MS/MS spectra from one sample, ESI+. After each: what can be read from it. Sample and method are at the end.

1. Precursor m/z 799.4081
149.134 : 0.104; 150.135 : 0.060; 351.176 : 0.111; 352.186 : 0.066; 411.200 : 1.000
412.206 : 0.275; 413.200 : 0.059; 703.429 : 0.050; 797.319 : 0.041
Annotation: Likely formula C19H32O8 ([2M+Na]+, ion C38H64NaO16+). Another ion of the same compound would help confirm this. Estimated probability 0.91. Retention 314 s.

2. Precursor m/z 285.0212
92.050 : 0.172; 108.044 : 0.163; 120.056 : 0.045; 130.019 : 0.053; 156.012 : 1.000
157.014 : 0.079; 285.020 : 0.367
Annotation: Ion formula C10H10ClN4O2S+; adduct and structure open. Estimated probability 1.00. Retention 169 s.

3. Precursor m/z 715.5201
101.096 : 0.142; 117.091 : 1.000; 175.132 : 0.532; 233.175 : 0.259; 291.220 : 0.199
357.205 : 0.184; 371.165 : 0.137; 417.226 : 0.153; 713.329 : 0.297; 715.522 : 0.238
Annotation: Ion formula C36H75O13+; adduct and structure open. Estimated probability 0.91. Retention 331 s.
Structure candidates for C36H74O13 [M+H]+, most likely first: 0.11 PPG (12), CC(O)COC(C)COC(C)COC(C)COC(C)COC(C)COC(C)COC(C)COC(C)COC(C)COC(C)COC(C)CO | 0.07 COCCOCCCOCCCOCCCOCCCOCCCOCCCOCCCOCCCOCCCOCCCOCCCO | 0.06 OCCCOCCCOCCCOCCCOCCCOCCCOCCCOCCCOCCCOCCCOCCCOCCCO | 0.76 none of these

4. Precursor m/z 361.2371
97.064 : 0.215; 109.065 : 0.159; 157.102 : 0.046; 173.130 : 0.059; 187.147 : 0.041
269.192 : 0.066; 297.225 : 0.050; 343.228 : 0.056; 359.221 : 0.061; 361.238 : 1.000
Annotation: Likely formula C22H32O4 ([M+H]+, ion C22H33O4+). Estimated probability 0.98. Retention 259 s.
Structure candidates for C22H32O4 [M+H]+, most likely first: 0.07 CC12CCC(=O)C=C1CCC1C2CCC2(C)C(CC(O)C(=O)O)CCC12 | 0.07 9alpha-hydroxy-3-oxo-23,24-bisnorchol-4-en-22-oate, CC(C(=O)O)C1CCC2C3CCC4=CC(=O)CCC4(C)C3(O)CCC12C | 0.04 CC(C(=O)O)C1(O)CCC2C3CCC4=CC(=O)CCC4(C)C3CCC21C | 0.03 CC(C(=O)O)C1CC(O)C2(C)CCC3C(CCC4=CC(=O)CCC43C)C12 | 0.79 none of these

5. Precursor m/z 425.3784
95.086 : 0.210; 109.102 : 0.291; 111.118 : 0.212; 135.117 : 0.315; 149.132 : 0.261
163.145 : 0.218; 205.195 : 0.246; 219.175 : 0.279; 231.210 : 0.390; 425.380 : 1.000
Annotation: Ion formula C30H49O+; adduct and structure open. Estimated probability 0.98. Retention 529 s.

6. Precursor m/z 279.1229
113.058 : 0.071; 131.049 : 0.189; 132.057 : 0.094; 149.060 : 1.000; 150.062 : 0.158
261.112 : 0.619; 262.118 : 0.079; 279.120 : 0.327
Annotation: Likely formula C15H18O5 ([M+H]+, ion C15H19O5+). Estimated probability 0.89. Retention 221 s.
Structure candidates for C15H18O5 [M+H]+, most likely first: 0.15 CC(CC(=O)CC(C)c1ccc(C(=O)O)cc1)C(=O)O (in silico) | 0.85 none of these

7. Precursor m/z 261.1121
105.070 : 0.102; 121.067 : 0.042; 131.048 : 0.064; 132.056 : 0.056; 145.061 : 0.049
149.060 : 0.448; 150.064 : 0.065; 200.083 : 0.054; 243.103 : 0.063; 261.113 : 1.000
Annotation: Ion formula C15H17O4+; adduct and structure open. Estimated probability 1.00. Retention 222 s.

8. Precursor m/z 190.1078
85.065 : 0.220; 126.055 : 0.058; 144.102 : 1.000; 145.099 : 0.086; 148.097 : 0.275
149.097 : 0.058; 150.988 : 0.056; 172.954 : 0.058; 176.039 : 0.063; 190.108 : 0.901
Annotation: Ion formula C8H16NO4+; adduct and structure open. Class: Carboxylic acids and derivatives. Estimated probability 1.00. Retention 37 s.

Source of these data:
Source: Homo sapiens
Instrument: maXis
Study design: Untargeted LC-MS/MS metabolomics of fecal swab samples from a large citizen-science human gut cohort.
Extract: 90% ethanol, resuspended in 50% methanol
Material: feces
Clinical group: unhealthy (not otherwise specified)
Project: AmericanGut3K dataset
